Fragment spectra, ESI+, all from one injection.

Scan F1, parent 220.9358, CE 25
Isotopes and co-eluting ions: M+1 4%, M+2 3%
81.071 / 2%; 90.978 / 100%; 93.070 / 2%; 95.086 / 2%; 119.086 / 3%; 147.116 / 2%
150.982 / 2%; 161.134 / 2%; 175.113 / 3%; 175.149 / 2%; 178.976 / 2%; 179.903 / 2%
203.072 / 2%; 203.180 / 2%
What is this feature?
Unassigned. RT 21.9 min.

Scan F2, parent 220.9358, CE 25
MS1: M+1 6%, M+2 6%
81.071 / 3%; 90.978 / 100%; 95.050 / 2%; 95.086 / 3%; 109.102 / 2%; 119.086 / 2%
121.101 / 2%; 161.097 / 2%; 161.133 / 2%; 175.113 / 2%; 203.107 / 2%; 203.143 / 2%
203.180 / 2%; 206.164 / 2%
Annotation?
Not annotated. RT 21.2 min.

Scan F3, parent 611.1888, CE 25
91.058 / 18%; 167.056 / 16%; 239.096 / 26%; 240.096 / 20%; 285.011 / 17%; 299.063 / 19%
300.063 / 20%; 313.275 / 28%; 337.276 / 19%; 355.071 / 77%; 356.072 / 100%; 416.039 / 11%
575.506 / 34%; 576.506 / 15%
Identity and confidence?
Unassigned. RT 21.8 min.

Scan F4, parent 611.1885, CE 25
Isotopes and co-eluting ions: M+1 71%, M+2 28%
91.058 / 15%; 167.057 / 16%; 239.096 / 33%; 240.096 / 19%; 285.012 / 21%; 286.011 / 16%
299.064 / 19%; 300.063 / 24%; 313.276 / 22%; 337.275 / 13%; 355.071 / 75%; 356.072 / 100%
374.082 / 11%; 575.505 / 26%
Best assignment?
No confident match or formula. RT 22.0 min.

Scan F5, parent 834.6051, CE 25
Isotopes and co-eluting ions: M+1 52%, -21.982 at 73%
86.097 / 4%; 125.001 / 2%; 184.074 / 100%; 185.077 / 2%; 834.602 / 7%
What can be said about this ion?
[M+H]+ of PC 40:6, C48H84NO8P. Confidence 0.98. RT 22.0 min.
Peak formulas, by exact mass: 86.097 C5H12N+; 184.074 C5H15NO4P+; 834.602 precursor

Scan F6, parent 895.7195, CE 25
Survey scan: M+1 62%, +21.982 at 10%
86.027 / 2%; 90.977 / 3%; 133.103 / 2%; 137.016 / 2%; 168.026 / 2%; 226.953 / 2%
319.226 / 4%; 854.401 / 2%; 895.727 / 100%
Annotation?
Unassigned. RT 20.8 min.

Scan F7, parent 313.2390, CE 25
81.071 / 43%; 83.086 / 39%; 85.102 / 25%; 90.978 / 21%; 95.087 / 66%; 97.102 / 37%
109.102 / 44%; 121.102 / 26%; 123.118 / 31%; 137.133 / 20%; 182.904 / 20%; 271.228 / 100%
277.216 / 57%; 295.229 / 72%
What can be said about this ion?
The ion is C18H33O4+. Confidence 0.98. RT 22.0 min.
Peak formulas, by exact mass: 81.071 C6H9+; 83.086 C6H11+; 85.102 C6H13+; 95.087 C7H11+; 97.102 C7H13+; 109.102 C8H13+; 123.118 C9H15+; 137.133 C10H17+; 271.228 C16H31O3+ loss of C2H2O; 295.229 C18H31O3+ loss of H2O

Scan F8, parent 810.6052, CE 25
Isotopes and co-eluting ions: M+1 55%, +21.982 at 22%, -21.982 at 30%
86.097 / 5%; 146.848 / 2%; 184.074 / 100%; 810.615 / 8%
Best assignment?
C46H85NO8P+; most likely C46H84NO8P as [M+H]+. No structure assigned. Likely class: Glycerophospholipids. Confidence 0.93. RT 21.8 min.
Peak formulas, by exact mass: 86.097 C5H12N+; 184.074 C5H15NO4P+; 810.615 precursor

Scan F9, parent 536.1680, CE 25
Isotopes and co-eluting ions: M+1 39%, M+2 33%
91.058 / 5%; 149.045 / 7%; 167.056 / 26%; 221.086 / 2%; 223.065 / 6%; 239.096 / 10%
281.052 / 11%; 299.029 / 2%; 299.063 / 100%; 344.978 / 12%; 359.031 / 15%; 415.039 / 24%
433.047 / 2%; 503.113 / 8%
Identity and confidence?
No annotation. RT 20.8 min.

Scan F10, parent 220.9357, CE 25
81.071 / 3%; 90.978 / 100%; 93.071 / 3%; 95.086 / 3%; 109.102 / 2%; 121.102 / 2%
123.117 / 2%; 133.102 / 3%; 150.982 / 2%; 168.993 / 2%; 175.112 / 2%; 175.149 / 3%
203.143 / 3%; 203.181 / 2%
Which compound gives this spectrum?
Not annotated. RT 21.5 min.

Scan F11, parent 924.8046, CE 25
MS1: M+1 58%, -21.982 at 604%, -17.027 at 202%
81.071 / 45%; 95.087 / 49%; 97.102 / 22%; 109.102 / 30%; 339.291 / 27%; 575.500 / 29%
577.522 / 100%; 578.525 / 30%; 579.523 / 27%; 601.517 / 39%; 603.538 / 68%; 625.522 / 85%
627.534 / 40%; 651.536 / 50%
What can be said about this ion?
Ion formula probably C59H106NO6+. RT 20.9 min.
Peak formulas, by exact mass: 81.071 C6H9+; 95.087 C7H11+; 97.102 C7H13+; 109.102 C8H13+; 339.291 C21H39O3+; 577.522 C37H69O4+; 603.538 C39H71O4+; 625.522 C41H69O4+

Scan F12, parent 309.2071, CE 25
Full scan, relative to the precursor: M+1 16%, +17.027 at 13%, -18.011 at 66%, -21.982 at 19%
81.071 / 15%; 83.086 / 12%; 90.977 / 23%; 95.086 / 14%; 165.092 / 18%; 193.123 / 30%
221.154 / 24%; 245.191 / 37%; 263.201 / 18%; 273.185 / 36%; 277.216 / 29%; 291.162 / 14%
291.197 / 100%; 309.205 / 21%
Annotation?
The ion is C18H29O4+. Confidence 0.98. RT 22.1 min.
Peak formulas, by exact mass: 81.071 C6H9+; 83.086 C6H11+; 95.086 C7H11+; 165.092 C10H13O2+; 193.123 C12H17O2+; 291.197 C18H27O3+ loss of H2O

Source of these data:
Acquired on: Thermo Q Exactive Plus Orbitrap
Run details: method: positive mode, reversed phase C18; run type: pooled QC; chromatography: Reversed phase; ACQUITY UPLC CSH C18 (100 x 2.1mm,1.7um); material: Liver
Data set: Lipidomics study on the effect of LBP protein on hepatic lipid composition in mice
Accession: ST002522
